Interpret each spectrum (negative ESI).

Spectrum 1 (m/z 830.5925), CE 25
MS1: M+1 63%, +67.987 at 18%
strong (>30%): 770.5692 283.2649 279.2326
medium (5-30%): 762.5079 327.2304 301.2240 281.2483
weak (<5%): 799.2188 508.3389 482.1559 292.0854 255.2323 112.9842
PC 18:0_18:2, C44H84NO8P, [M+HCOO]-; phosphatidylcholine by its class-specific fragments. Double-bond positions are not determined. Elutes at 20.8 min.
Assigned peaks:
- m/z 255.2323 C16H31O2-
- m/z 279.2326 C18H31O2-
- m/z 281.2483 C18H33O2-
- m/z 283.2649 C18H35O2-
- m/z 327.2304 C15H36O5P-
- m/z 770.5692 C43H81NO8P- loss of C2H4O2

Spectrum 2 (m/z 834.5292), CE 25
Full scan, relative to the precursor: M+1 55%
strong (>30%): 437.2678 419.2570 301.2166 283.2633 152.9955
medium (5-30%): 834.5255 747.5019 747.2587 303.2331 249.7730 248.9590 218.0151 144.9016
C46H77NO10P-; most likely C46H78NO10P as [M-H]-. No structure assigned. Likely class: Glycerophospholipids. Elutes at 20.8 min.
Assigned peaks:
- m/z 152.9955 C3H6O5P-
- m/z 283.2633 C18H35O2-
- m/z 301.2166 C20H29O2-
- m/z 303.2331 C20H31O2-
- m/z 419.2570 C21H40O6P-
- m/z 437.2678 C21H42O7P-
- m/z 834.5255 precursor

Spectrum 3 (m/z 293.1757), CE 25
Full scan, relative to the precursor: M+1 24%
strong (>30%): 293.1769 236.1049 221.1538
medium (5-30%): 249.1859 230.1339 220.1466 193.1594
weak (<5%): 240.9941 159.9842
C17H25O4-; most likely C17H26O4 as [M-H]-. No structure assigned. Elutes at 20.9 min.
Assigned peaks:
- m/z 193.1594 C13H21O-
- m/z 220.1466 C14H20O2-•
- m/z 221.1538 C14H21O2- loss of C3H4O2
- m/z 236.1049 C13H16O4-•
- m/z 249.1859 C16H25O2- loss of CO2
- m/z 293.1769 precursor
Ranked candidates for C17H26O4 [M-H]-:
- CC(C)(C)C1=CC(O)(CCC(=O)O)C=C(C(C)(C)C)C1=O: 0.36
- CCOC(=O)C1=CC(O)(C(C)(C)C)C(=O)C(C(C)(C)C)=C1: 0.04
- (3,5-ditert-butyl-4-hydroxyphenyl) 3-hydroxypropanoate, CC(C)(C)c1cc(OC(=O)CCO)cc(C(C)(C)C)c1O: 0.04
- none of these: 0.56

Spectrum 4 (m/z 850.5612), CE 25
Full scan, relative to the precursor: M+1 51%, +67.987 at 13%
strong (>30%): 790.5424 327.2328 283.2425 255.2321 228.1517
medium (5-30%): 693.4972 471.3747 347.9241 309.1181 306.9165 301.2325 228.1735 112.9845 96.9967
Fragments are those of a phosphatidylcholine. Mass fits PC 16:0_22:6, C46H80NO8P, as [M+HCOO]-. Chain lengths come from the fragments; sn-positions and double-bond positions are open. Elutes at 20.8 min.
Assigned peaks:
- m/z 255.2321 C16H31O2-
- m/z 283.2425 C21H31-
- m/z 327.2328 C22H31O2-
- m/z 693.4972 C43H67NO6-•

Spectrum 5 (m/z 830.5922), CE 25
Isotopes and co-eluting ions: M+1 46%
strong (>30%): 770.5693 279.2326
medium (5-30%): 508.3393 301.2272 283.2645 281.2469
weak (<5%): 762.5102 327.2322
Lipid: PC 18:0_18:2 (C44H84NO8P, [M+HCOO]-). Double-bond positions are not determined. Elutes at 20.9 min.
Assigned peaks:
- m/z 279.2326 C18H31O2-
- m/z 283.2645 C18H35O2-
- m/z 327.2322 C22H31O2-
- m/z 508.3393 C25H51NO7P-
- m/z 770.5693 C43H81NO8P- loss of C2H4O2

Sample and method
Sample origin: Mus musculus
Mass spectrometer: Thermo Q Exactive Plus Orbitrap
This injection: treatment: 24 h fasting then N-acetylcysteine; material: liver; genotype: wild type; method: negative mode, reversed phase C18; time: 3 h NAC; chromatography: Reversed phase; ACQUITY UPLC CSH C18 (100 x 2.1mm,1.7um)
Data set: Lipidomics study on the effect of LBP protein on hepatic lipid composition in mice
